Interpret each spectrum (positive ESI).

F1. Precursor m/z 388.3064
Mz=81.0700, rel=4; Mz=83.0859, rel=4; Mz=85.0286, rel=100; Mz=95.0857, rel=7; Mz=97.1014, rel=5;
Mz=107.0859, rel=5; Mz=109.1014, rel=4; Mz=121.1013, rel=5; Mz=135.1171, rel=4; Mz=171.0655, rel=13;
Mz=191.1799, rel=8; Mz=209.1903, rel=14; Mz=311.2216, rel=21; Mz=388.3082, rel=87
acylcarnitine; CAR 14:0;O; C21H41NO5; [M+H]+. The places of the oxygens and of any double bond are not determined. RT = 433 s.
Assigned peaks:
  83.0859: C6H11+
  85.0286: C4H5O2+
  95.0857: C7H11+
  97.1014: C7H13+
  107.0859: C8H11+
  121.1013: C9H13+
  135.1171: C10H15+
  171.0655: C8H11O4+
  191.1799: C14H23+ (C7H19NO5 lost)
  209.1903: C14H25O+ (C7H17NO4 lost)
  311.2216: C18H31O4+ (C3H11NO lost)
  388.3082: precursor

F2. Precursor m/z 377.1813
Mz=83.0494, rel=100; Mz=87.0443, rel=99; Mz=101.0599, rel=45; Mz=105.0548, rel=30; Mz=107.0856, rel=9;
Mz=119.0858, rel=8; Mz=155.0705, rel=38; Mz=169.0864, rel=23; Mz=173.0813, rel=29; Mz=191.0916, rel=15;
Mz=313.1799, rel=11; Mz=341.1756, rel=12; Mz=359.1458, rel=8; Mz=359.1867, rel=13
Ion C17H29O9+, likely [M+H]+ of C17H28O9; structure open. Confidence 0.94. RT = 414 s.
Assigned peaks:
  83.0494: C5H7O+
  87.0443: C4H7O2+
  101.0599: C5H9O2+
  105.0548: C4H9O3+
  107.0856: C8H11+
  119.0858: C9H11+
  155.0705: C8H11O3+
  169.0864: C9H13O3+
  173.0813: C8H13O4+
  191.0916: C8H15O5+ (C9H14O4 lost)

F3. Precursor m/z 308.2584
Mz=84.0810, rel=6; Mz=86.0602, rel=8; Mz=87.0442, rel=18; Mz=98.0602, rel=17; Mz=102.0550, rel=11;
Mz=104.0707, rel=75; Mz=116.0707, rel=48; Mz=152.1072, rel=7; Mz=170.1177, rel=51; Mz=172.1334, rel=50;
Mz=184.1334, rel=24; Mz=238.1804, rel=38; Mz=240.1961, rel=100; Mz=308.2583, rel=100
The ion is C19H34NO2+. Confidence 1.00. RT = 418 s.
Assigned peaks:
  84.0810: C5H10N+
  86.0602: C4H8NO+
  87.0442: C4H7O2+
  98.0602: C5H8NO+
  102.0550: C4H8NO2+
  104.0707: C4H10NO2+
  116.0707: C5H10NO2+ (C14H24 lost)
  152.1072: C9H14NO+ (C10H20O lost)
  170.1177: C9H16NO2+ (C10H18 lost)
  172.1334: C9H18NO2+ (C10H16 lost)
  184.1334: C10H18NO2+ (C9H16 lost)
  238.1804: C14H24NO2+ (C5H10 lost)
  240.1961: C14H26NO2+ (C5H8 lost)
  308.2583: precursor

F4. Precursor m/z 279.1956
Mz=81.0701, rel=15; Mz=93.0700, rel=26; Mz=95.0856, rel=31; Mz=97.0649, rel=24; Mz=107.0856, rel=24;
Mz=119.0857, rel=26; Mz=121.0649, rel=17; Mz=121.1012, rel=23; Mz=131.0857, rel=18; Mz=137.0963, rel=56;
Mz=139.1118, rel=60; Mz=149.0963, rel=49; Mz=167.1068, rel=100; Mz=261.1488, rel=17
The ion is C17H27O3+. Confidence 0.99. RT = 418 s.
Assigned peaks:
  81.0701: C6H9+ (C11H18O3 lost)
  93.0700: C7H9+ (C10H18O3 lost)
  95.0856: C7H11+ (C10H16O3 lost)
  97.0649: C6H9O+ (C11H18O2 lost)
  107.0856: C8H11+ (C9H16O3 lost)
  119.0857: C9H11+ (C8H16O3 lost)
  121.0649: C8H9O+ (C9H18O2 lost)
  121.1012: C9H13+ (C8H14O3 lost)
  131.0857: C10H11+ (C7H16O3 lost)
  137.0963: C9H13O+ (C8H14O2 lost)
  139.1118: C9H15O+ (C8H12O2 lost)
  149.0963: C10H13O+ (C7H14O2 lost)
  167.1068: C10H15O2+ (C7H12O lost)

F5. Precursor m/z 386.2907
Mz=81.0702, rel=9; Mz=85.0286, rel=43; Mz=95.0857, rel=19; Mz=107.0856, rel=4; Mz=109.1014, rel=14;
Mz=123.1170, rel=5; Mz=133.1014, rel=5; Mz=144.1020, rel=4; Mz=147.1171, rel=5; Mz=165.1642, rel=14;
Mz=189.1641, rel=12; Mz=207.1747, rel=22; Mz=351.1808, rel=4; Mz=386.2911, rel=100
CAR 14:1;O, C21H39NO5, [M+H]+; acylcarnitine by its class-specific fragments. The places of the oxygens and of any double bond are not determined. RT = 416 s.
Assigned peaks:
  81.0702: C6H9+
  85.0286: C4H5O2+
  95.0857: C7H11+
  107.0856: C8H11+
  109.1014: C8H13+
  123.1170: C9H15+
  133.1014: C10H13+
  144.1020: C7H14NO2+
  147.1171: C11H15+
  165.1642: C12H21+
  189.1641: C14H21+ (C7H19NO5 lost)
  207.1747: C14H23O+ (C7H17NO4 lost)
  386.2911: precursor

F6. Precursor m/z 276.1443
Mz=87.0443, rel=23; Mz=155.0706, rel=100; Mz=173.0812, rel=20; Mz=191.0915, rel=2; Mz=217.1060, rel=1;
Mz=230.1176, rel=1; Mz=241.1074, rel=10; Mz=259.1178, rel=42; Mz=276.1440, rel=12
The ion is C12H22NO6+. Confidence 1.00. RT = 412 s.
Assigned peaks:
  87.0443: C4H7O2+ (C8H15NO4 lost)
  155.0706: C8H11O3+ (C4H11NO3 lost)
  173.0812: C8H13O4+ (C4H9NO2 lost)
  241.1074: C12H17O5+ (H2O + NH3 lost)
  259.1178: C12H19O6+ (NH3 lost)
  276.1440: precursor

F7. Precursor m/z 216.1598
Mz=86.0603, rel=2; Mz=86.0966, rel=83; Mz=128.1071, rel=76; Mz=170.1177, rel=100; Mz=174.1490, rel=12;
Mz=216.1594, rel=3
C11H21NO3, seen as [M+H]+; assigned to Ethyl 3-(N-butylacetamido)propionate, CCCCN(CCC(=O)OCC)C(C)=O. Confidence 0.96. RT = 415 s.
Assigned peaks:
  86.0966: C5H12N+ (C6H10O3 lost)
  128.1071: C7H14NO+ from *CN(CCCC)C(C)=O
  170.1177: C9H16NO2+ (C2H6O lost)
  174.1490: C9H20NO2+ (C2H2O lost)
  216.1594: precursor
Possible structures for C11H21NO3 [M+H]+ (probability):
  Ethyl 3-(N-butylacetamido)propionate, CCCCN(CCC(=O)OCC)C(C)=O, p=96%
  none of these, p=4%

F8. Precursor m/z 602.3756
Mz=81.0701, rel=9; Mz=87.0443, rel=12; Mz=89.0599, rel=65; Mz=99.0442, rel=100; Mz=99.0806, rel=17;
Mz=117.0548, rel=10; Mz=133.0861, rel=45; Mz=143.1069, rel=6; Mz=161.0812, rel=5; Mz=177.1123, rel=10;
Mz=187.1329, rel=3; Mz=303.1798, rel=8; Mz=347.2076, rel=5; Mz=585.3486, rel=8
Ion C27H56NO13+, likely [M+NH4]+ of C27H52O13; structure open. Confidence 1.00. RT = 400 s.
Assigned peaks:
  81.0701: C6H9+
  87.0443: C4H7O2+
  89.0599: C4H9O2+
  99.0442: C5H7O2+
  99.0806: C6H11O+
  117.0548: C5H9O3+
  133.0861: C6H13O3+
  143.1069: C8H15O2+
  161.0812: C7H13O4+
  177.1123: C8H17O4+
  303.1798: C15H27O6+
  585.3486: C27H53O13+ (NH3 lost)

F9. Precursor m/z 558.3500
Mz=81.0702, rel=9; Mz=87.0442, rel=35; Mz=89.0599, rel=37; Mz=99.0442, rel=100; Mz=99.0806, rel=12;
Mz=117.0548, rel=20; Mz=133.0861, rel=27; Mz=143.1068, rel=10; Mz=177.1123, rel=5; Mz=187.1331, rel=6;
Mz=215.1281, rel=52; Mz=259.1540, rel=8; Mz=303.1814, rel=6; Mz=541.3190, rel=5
Ion C25H52NO12+, likely [M+NH4]+ of C25H48O12; structure open. Confidence 0.95. RT = 400 s.
Assigned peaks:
  81.0702: C6H9+
  87.0442: C4H7O2+
  89.0599: C4H9O2+
  99.0442: C5H7O2+
  99.0806: C6H11O+
  117.0548: C5H9O3+
  133.0861: C6H13O3+
  143.1068: C8H15O2+
  177.1123: C8H17O4+
  187.1331: C10H19O3+
  215.1281: C11H19O4+
  259.1540: C13H23O5+
  303.1814: C15H27O6+

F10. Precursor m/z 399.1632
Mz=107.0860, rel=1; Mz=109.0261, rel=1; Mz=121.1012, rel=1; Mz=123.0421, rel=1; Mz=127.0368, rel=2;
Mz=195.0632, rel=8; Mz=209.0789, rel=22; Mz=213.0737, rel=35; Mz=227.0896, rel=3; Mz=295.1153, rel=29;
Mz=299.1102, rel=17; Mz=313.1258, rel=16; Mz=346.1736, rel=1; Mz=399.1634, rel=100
Ion C17H28NaO9+, likely [M+Na]+ of C17H28O9; structure open. Likely class: Carboxylic acids and derivatives. Confidence 0.98. RT = 412 s.
Assigned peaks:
  127.0368: C4H8NaO3+
  195.0632: C8H12NaO4+
  209.0789: C9H14NaO4+ (C8H14O5 lost)
  213.0737: C8H14NaO5+ (C9H14O4 lost)
  227.0896: C9H16NaO5+ (C8H12O4 lost)
  295.1153: C13H20NaO6+ (C4H8O3 lost)
  299.1102: C12H20NaO7+ (C5H8O2 lost)
  313.1258: C13H22NaO7+ (C4H6O2 lost)
  399.1634: precursor
Possible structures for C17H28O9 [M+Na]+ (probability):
  COC(=O)CC(C)OC(=O)CC(C)OC(=O)CC(C)OC(=O)CC(C)O (in silico), p=20%
  none of these, p=80%

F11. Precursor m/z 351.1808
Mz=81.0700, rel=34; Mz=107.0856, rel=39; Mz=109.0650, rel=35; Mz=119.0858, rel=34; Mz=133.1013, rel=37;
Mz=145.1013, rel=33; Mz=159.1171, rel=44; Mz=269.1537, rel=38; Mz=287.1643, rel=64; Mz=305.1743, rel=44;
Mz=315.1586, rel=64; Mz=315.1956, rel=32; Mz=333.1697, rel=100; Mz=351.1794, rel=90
Ion C19H27O6+, likely [M+H]+ of C19H26O6; structure open. Confidence 0.92. RT = 398 s.
Assigned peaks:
  81.0700: C6H9+
  107.0856: C8H11+
  109.0650: C7H9O+
  119.0858: C9H11+
  133.1013: C10H13+
  145.1013: C11H13+
  159.1171: C12H15+ (C7H12O6 lost)
  269.1537: C18H21O2+ (CH6O4 lost)
  287.1643: C18H23O3+ (CH2O2 + H2O lost)
  305.1743: C18H25O4+ (CH2O2 lost)
  315.1586: C19H23O4+ (2 H2O lost)
  333.1697: C19H25O5+ (H2O lost)
  351.1794: precursor

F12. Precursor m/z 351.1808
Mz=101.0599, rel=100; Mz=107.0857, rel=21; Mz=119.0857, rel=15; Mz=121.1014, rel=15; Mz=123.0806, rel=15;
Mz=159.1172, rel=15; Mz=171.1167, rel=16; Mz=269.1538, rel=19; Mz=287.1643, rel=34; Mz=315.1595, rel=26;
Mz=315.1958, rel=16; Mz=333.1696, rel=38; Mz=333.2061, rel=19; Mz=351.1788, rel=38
Ion C19H27O6+, likely [M+H]+ of C19H26O6; structure open. Confidence 0.88. RT = 426 s.
Assigned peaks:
  101.0599: C5H9O2+
  107.0857: C8H11+
  119.0857: C9H11+
  121.1014: C9H13+
  123.0806: C8H11O+
  159.1172: C12H15+ (C7H12O6 lost)
  171.1167: C13H15+ (C6H12O6 lost)
  269.1538: C18H21O2+ (CH6O4 lost)
  287.1643: C18H23O3+ (CH2O2 + H2O lost)
  315.1595: C19H23O4+ (2 H2O lost)
  333.1696: C19H25O5+ (H2O lost)
  351.1788: precursor

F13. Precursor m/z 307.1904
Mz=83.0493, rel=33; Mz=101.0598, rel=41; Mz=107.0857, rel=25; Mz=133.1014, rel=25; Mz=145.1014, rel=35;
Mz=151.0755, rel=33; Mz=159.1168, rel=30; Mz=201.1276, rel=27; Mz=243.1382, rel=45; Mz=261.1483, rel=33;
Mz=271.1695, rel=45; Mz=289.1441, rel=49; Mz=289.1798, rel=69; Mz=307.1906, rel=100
The ion is C18H27O4+. Confidence 1.00. RT = 393 s.
Assigned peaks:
  83.0493: C5H7O+
  101.0598: C5H9O2+
  107.0857: C8H11+
  133.1014: C10H13+ (C8H14O4 lost)
  145.1014: C11H13+ (C7H14O4 lost)
  151.0755: C9H11O2+ (C9H16O2 lost)
  159.1168: C12H15+ (C6H12O4 lost)
  201.1276: C14H17O+ (C4H10O3 lost)
  243.1382: C16H19O2+ (C2H8O2 lost)
  261.1483: C16H21O3+ (C2H6O lost)
  271.1695: C18H23O2+ (2 H2O lost)
  289.1798: C18H25O3+ (H2O lost)
  307.1906: precursor

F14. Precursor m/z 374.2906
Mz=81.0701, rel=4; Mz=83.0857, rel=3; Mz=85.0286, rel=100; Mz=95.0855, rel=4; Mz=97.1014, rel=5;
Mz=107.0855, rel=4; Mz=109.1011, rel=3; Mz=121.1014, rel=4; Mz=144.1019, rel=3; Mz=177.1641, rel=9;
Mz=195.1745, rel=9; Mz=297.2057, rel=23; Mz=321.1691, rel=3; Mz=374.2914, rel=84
acylcarnitine; CAR 13:0;O; C20H39NO5; [M+H]+. RT = 402 s.
Assigned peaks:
  81.0701: C6H9+
  85.0286: C4H5O2+
  95.0855: C7H11+
  97.1014: C7H13+
  177.1641: C13H21+ (C7H19NO5 lost)
  195.1745: C13H23O+ (C7H17NO4 lost)
  297.2057: C17H29O4+ (C3H11NO lost)
  374.2914: precursor

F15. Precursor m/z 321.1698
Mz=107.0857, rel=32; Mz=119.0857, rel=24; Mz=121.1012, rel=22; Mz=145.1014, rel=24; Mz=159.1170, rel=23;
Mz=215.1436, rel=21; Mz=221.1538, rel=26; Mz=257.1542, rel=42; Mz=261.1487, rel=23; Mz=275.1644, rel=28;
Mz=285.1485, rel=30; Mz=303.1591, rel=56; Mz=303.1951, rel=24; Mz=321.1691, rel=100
Ion C18H25O5+, likely [M+H]+ of C18H24O5; structure open. Confidence 0.72. RT = 432 s.
Assigned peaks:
  107.0857: C8H11+
  119.0857: C9H11+
  121.1012: C9H13+
  145.1014: C11H13+ (C7H12O5 lost)
  159.1170: C12H15+ (C6H10O5 lost)
  215.1436: C15H19O+ (C3H6O4 lost)
  221.1538: C14H21O2+ (C4H4O3 lost)
  257.1542: C17H21O2+ (CH2O2 + H2O lost)
  261.1487: C16H21O3+ (C2H4O2 lost)
  275.1644: C17H23O3+ (CH2O2 lost)
  285.1485: C18H21O3+ (2 H2O lost)
  303.1591: C18H23O4+ (H2O lost)
  321.1691: precursor
Possible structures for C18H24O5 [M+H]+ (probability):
  CC12CCCC1=C1OC(=O)C3CC(=O)C(O)C(O)C3(C)C1CC2, p=7%
  CC12CC(=O)C3C(CCC(=O)C3(C)CCC(=O)O)C1CCC2=O, p=5%
  none of these, p=88%

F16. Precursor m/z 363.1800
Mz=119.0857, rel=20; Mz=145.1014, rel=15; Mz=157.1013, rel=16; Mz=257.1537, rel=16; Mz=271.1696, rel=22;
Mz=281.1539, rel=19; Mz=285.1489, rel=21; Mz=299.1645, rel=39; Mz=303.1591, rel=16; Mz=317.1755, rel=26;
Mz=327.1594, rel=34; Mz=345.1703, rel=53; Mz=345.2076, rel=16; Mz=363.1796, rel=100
Ion C20H27O6+, likely [M+H]+ of C20H26O6; structure open. Confidence 0.93. RT = 409 s.
Assigned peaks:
  119.0857: C9H11+
  145.1014: C11H13+
  157.1013: C12H13+
  257.1537: C17H21O2+ (C3H6O4 lost)
  271.1696: C18H23O2+ (C2H4O4 lost)
  281.1539: C19H21O2+ (CH6O4 lost)
  285.1489: C18H21O3+ (C2H6O3 lost)
  299.1645: C19H23O3+ (CH2O2 + H2O lost)
  303.1591: C18H23O4+ (C2H4O2 lost)
  317.1755: C19H25O4+ (CH2O2 lost)
  327.1594: C20H23O4+ (2 H2O lost)
  345.1703: C20H25O5+ (H2O lost)
  363.1796: precursor

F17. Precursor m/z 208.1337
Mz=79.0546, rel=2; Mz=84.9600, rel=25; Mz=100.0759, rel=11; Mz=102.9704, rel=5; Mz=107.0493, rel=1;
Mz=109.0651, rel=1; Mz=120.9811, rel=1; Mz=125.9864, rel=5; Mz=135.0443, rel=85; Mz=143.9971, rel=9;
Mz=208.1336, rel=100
The ion is C12H18NO2+. Likely class: Benzene and substituted derivatives. Confidence 1.00. RT = 438 s.
Assigned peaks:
  100.0759: C5H10NO+ (C7H8O lost)
  135.0443: C8H7O2+ (C4H11N lost)
  208.1336: precursor

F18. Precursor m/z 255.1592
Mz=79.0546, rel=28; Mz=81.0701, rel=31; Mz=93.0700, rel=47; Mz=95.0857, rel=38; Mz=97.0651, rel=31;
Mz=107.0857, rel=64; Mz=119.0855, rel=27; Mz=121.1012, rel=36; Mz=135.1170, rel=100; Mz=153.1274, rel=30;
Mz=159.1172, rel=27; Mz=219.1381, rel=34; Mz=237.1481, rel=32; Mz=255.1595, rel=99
Ion C14H23O4+, likely [M+H]+ of C14H22O4; structure open. Confidence 0.81. RT = 390 s.
Assigned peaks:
  79.0546: C6H7+ (C8H16O4 lost)
  81.0701: C6H9+ (C8H14O4 lost)
  93.0700: C7H9+ (C7H14O4 lost)
  95.0857: C7H11+ (C7H12O4 lost)
  97.0651: C6H9O+ (C8H14O3 lost)
  107.0857: C8H11+ (C6H12O4 lost)
  119.0855: C9H11+ (C5H12O4 lost)
  121.1012: C9H13+ (C5H10O4 lost)
  135.1170: C10H15+ (C4H8O4 lost)
  153.1274: C10H17O+ (C4H6O3 lost)
  159.1172: C12H15+ (C2H8O4 lost)
  219.1381: C14H19O2+ (2 H2O lost)
  237.1481: C14H21O3+ (H2O lost)
  255.1595: precursor

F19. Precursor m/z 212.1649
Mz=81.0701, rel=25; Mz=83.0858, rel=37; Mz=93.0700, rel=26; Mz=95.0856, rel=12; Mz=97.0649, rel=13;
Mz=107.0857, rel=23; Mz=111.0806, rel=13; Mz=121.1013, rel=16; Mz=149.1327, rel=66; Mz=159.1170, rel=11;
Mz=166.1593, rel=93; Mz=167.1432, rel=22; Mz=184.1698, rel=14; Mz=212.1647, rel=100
The ion is C12H22NO2+. Confidence 1.00. RT = 395 s.
Assigned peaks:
  81.0701: C6H9+ (C6H13NO2 lost)
  83.0858: C6H11+ (C6H11NO2 lost)
  93.0700: C7H9+ (C5H13NO2 lost)
  95.0856: C7H11+ (C5H11NO2 lost)
  97.0649: C6H9O+ (C6H13NO lost)
  107.0857: C8H11+ (C4H11NO2 lost)
  111.0806: C7H11O+ (C5H11NO lost)
  121.1013: C9H13+ (C3H9NO2 lost)
  149.1327: C11H17+ (CH5NO2 lost)
  159.1170: C12H15+ (2 H2O + NH3 lost)
  166.1593: C11H20N+ (CH2O2 lost)
  167.1432: C11H19O+ (CH3NO lost)
  184.1698: C11H22NO+ (CO lost)
  212.1647: precursor

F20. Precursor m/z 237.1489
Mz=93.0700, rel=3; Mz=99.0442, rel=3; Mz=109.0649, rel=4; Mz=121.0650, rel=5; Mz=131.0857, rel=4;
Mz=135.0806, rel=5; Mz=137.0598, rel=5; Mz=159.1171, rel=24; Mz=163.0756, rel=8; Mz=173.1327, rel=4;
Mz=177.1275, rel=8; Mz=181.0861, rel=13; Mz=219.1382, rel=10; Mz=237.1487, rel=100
Ion C14H21O3+, likely [M+H]+ of C14H20O3; structure open. Confidence 0.90. RT = 397 s.
Assigned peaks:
  93.0700: C7H9+ (C7H12O3 lost)
  99.0442: C5H7O2+ (C9H14O lost)
  109.0649: C7H9O+ (C7H12O2 lost)
  121.0650: C8H9O+ (C6H12O2 lost)
  131.0857: C10H11+ (C4H10O3 lost)
  135.0806: C9H11O+ (C5H10O2 lost)
  137.0598: C8H9O2+ (C6H12O lost)
  159.1171: C12H15+ (C2H6O3 lost)
  163.0756: C10H11O2+ (C4H10O lost)
  173.1327: C13H17+ (CH2O2 + H2O lost)
  177.1275: C12H17O+ (C2H4O2 lost)
  181.0861: C10H13O3+ (C4H8 lost)
  219.1382: C14H19O2+ (H2O lost)
  237.1487: precursor

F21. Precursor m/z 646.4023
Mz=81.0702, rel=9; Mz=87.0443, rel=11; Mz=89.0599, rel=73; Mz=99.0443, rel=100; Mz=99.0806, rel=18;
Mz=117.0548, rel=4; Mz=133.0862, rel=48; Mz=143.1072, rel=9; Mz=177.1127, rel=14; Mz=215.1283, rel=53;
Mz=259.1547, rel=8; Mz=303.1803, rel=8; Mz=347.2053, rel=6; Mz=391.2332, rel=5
Ion C29H60NO14+, likely [M+NH4]+ of C29H56O14; structure open. Likely class: Carboxylic acids and derivatives. Confidence 0.97. RT = 408 s.
Assigned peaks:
  81.0702: C6H9+
  87.0443: C4H7O2+
  89.0599: C4H9O2+
  99.0443: C5H7O2+
  99.0806: C6H11O+
  117.0548: C5H9O3+
  133.0862: C6H13O3+
  143.1072: C8H15O2+
  177.1127: C8H17O4+
  215.1283: C11H19O4+
  259.1547: C13H23O5+
  303.1803: C15H27O6+
Possible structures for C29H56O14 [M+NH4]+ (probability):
  C#CCOCCOCCOCCOCCOCCOCCOCCOCCOCCOCCOCCOCCOCCO, p=21%
  none of these, p=79%

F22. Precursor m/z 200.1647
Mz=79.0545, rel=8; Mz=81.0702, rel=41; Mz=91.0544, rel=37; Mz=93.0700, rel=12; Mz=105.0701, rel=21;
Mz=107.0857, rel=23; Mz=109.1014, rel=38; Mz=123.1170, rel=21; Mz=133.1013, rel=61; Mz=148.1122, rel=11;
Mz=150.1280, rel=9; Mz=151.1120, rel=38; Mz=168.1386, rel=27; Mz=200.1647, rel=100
The ion is C11H22NO2+. Confidence 1.00. RT = 403 s.
Assigned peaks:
  79.0545: C6H7+ (C5H15NO2 lost)
  81.0702: C6H9+ (C5H13NO2 lost)
  91.0544: C7H7+ (C4H15NO2 lost)
  93.0700: C7H9+ (C4H13NO2 lost)
  105.0701: C8H9+ (C3H13NO2 lost)
  107.0857: C8H11+ (C3H11NO2 lost)
  109.1014: C8H13+ (C3H9NO2 lost)
  123.1170: C9H15+ (C2H7NO2 lost)
  133.1013: C10H13+ (CH9NO2 lost)
  148.1122: C10H14N+ (CH8O2 lost)
  150.1280: C10H16N+ (CH6O2 lost)
  151.1120: C10H15O+ (CH7NO lost)
  168.1386: C10H18NO+ (CH4O lost)
  200.1647: precursor

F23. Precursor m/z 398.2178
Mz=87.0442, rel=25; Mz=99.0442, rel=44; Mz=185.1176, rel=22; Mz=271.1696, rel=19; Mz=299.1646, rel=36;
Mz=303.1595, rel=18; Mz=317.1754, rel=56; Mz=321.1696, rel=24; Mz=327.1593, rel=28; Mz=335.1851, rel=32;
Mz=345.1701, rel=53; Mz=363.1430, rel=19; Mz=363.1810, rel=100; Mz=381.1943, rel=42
Ion C20H32NO7+, likely [M+NH4]+ of C20H28O7; structure open. Confidence 0.93. RT = 424 s.
Assigned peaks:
  87.0442: C4H7O2+
  99.0442: C5H7O2+
  185.1176: C10H17O3+
  271.1696: C18H23O2+ (C2H9NO5 lost)
  299.1646: C19H23O3+ (CH9NO4 lost)
  303.1595: C18H23O4+ (C2H9NO3 lost)
  317.1754: C19H25O4+ (CH7NO3 lost)
  321.1696: C18H25O5+ (C2H7NO2 lost)
  327.1593: C20H23O4+ (H9NO3 lost)
  335.1851: C19H27O5+ (CH5NO2 lost)
  345.1701: C20H25O5+ (2 H2O + NH3 lost)
  363.1810: C20H27O6+ (H2O + NH3 lost)

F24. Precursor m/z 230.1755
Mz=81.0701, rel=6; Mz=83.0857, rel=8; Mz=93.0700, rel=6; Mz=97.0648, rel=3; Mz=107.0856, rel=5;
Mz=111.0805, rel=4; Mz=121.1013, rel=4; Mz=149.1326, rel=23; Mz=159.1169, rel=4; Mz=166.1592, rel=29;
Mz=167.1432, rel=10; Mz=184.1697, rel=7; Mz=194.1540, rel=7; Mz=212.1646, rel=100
Ion C12H24NO3+, likely [M+H]+ of C12H23NO3; structure open. Likely class: Fatty Acyls. Confidence 0.98. RT = 395 s.
Assigned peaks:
  81.0701: C6H9+ (C6H15NO3 lost)
  83.0857: C6H11+ (C6H13NO3 lost)
  93.0700: C7H9+ (C5H15NO3 lost)
  107.0856: C8H11+ (C4H13NO3 lost)
  121.1013: C9H13+ (C3H11NO3 lost)
  149.1326: C11H17+ (CH7NO3 lost)
  166.1592: C11H20N+ (CH2O2 + H2O lost)
  167.1432: C11H19O+ (CH5NO2 lost)
  184.1697: C11H22NO+ (CH2O2 lost)
  194.1540: C12H20NO+ (2 H2O lost)
  212.1646: C12H22NO2+ (H2O lost)
Possible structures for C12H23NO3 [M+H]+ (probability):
  12-amino-12-oxododecanoic acid, NC(=O)CCCCCCCCCCC(=O)O (in silico), p=21%
  none of these, p=79%

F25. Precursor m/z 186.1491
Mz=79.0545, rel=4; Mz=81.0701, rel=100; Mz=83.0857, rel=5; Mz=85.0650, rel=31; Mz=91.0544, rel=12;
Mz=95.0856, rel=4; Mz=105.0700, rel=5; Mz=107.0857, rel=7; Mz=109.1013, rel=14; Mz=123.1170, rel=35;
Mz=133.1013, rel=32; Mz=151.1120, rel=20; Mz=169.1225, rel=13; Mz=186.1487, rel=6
The ion is C10H20NO2+. Confidence 1.00. RT = 403 s.
Assigned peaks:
  81.0701: C6H9+ (C4H11NO2 lost)
  83.0857: C6H11+ (C4H9NO2 lost)
  85.0650: C5H9O+ (C5H11NO lost)
  91.0544: C7H7+ (C3H13NO2 lost)
  105.0700: C8H9+ (C2H11NO2 lost)
  107.0857: C8H11+ (C2H9NO2 lost)
  109.1013: C8H13+ (C2H7NO2 lost)
  123.1170: C9H15+ (CH5NO2 lost)
  133.1013: C10H13+ (2 H2O + NH3 lost)
  151.1120: C10H15O+ (H2O + NH3 lost)
  169.1225: C10H17O2+ (NH3 lost)
  186.1487: precursor

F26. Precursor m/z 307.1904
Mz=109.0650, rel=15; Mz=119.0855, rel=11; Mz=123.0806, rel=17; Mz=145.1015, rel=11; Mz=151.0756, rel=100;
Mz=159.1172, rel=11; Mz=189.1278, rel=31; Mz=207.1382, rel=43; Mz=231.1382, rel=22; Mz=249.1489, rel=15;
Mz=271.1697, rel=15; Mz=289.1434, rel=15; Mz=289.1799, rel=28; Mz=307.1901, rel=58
The ion is C18H27O4+. Confidence 1.00. RT = 423 s.
Assigned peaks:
  109.0650: C7H9O+ (C11H18O3 lost)
  119.0855: C9H11+ (C9H16O4 lost)
  123.0806: C8H11O+ (C10H16O3 lost)
  145.1015: C11H13+ (C7H14O4 lost)
  151.0756: C9H11O2+ (C9H16O2 lost)
  159.1172: C12H15+ (C6H12O4 lost)
  189.1278: C13H17O+ (C5H10O3 lost)
  207.1382: C13H19O2+ (C5H8O2 lost)
  231.1382: C15H19O2+ (C3H8O2 lost)
  249.1489: C15H21O3+ (C3H6O lost)
  271.1697: C18H23O2+ (2 H2O lost)
  289.1799: C18H25O3+ (H2O lost)
  307.1901: precursor

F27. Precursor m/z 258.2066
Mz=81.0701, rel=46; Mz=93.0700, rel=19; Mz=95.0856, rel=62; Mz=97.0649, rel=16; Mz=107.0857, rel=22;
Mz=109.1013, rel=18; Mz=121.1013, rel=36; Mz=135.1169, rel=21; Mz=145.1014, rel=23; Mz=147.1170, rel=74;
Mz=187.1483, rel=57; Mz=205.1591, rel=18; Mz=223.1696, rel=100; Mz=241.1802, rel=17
Ion C14H28NO3+, likely [M+NH4]+ of C14H24O3; structure open. Confidence 0.97. RT = 420 s.
Assigned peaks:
  81.0701: C6H9+ (C8H19NO3 lost)
  93.0700: C7H9+ (C7H19NO3 lost)
  95.0856: C7H11+ (C7H17NO3 lost)
  97.0649: C6H9O+ (C8H19NO2 lost)
  107.0857: C8H11+ (C6H17NO3 lost)
  109.1013: C8H13+ (C6H15NO3 lost)
  121.1013: C9H13+ (C5H15NO3 lost)
  135.1169: C10H15+ (C4H13NO3 lost)
  145.1014: C11H13+ (C3H15NO3 lost)
  147.1170: C11H15+ (C3H13NO3 lost)
  187.1483: C14H19+ (H9NO3 lost)
  205.1591: C14H21O+ (2 H2O + NH3 lost)
  223.1696: C14H23O2+ (H2O + NH3 lost)
  241.1802: C14H25O3+ (NH3 lost)

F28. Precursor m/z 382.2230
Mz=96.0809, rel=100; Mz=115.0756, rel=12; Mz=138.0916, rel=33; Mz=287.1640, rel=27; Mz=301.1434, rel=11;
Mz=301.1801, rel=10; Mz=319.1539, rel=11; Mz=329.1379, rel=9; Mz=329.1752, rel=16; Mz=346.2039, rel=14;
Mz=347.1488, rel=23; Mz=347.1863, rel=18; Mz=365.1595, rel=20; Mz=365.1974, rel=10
The ion is C20H32NO6+. Confidence 0.98. RT = 392 s.
Assigned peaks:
  115.0756: C6H11O2+
  287.1640: C18H23O3+ (C2H9NO3 lost)
  301.1434: C18H21O4+ (C2H11NO2 lost)
  301.1801: C19H25O3+ (CH7NO3 lost)
  319.1539: C18H23O5+ (C2H9NO lost)
  329.1752: C20H25O4+ (2 H2O + NH3 lost)
  347.1863: C20H27O5+ (H2O + NH3 lost)
  365.1974: C20H29O6+ (NH3 lost)

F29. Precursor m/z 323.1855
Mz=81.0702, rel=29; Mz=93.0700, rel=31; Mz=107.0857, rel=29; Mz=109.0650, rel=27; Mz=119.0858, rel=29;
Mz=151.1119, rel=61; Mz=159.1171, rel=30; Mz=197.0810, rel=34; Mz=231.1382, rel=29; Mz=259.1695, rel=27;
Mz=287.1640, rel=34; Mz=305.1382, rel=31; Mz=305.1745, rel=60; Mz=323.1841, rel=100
The ion is C18H27O5+. Confidence 0.97. RT = 404 s.
Assigned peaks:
  81.0702: C6H9+
  93.0700: C7H9+
  107.0857: C8H11+
  109.0650: C7H9O+
  119.0858: C9H11+
  151.1119: C10H15O+ (C8H12O4 lost)
  159.1171: C12H15+ (C6H12O5 lost)
  197.0810: C10H13O4+ (C8H14O lost)
  231.1382: C15H19O2+ (C3H8O3 lost)
  259.1695: C17H23O2+ (CH2O2 + H2O lost)
  287.1640: C18H23O3+ (2 H2O lost)
  305.1745: C18H25O4+ (H2O lost)
  323.1841: precursor

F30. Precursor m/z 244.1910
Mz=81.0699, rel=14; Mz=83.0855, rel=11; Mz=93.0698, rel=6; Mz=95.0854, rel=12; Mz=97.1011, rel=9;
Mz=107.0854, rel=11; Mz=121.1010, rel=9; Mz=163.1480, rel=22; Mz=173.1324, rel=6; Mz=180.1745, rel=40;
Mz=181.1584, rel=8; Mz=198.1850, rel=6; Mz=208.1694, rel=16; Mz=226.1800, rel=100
Ion C13H26NO3+, likely [M+H]+ of C13H25NO3; structure open. Likely class: Fatty Acyls. Confidence 0.99. RT = 440 s.
Assigned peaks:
  81.0699: C6H9+ (C7H17NO3 lost)
  83.0855: C6H11+ (C7H15NO3 lost)
  93.0698: C7H9+ (C6H17NO3 lost)
  95.0854: C7H11+ (C6H15NO3 lost)
  97.1011: C7H13+ (C6H13NO3 lost)
  107.0854: C8H11+ (C5H15NO3 lost)
  121.1010: C9H13+ (C4H13NO3 lost)
  163.1480: C12H19+ (CH7NO3 lost)
  173.1324: C13H17+ (H9NO3 lost)
  180.1745: C12H22N+ (CH2O2 + H2O lost)
  181.1584: C12H21O+ (CH5NO2 lost)
  198.1850: C12H24NO+ (CH2O2 lost)
  208.1694: C13H22NO+ (2 H2O lost)
  226.1800: C13H24NO2+ (H2O lost)
Possible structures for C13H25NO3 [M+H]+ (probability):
  13-amino-13-oxotridecanoic acid, NC(=O)CCCCCCCCCCCC(=O)O (in silico), p=21%
  none of these, p=79%

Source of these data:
Source given for the study: environmental samples
Instrument: Q Exactive
Material: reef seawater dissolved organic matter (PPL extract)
Extract: solid-phase extraction (PPL)
Setting: coral reef, Moorea
Dataset: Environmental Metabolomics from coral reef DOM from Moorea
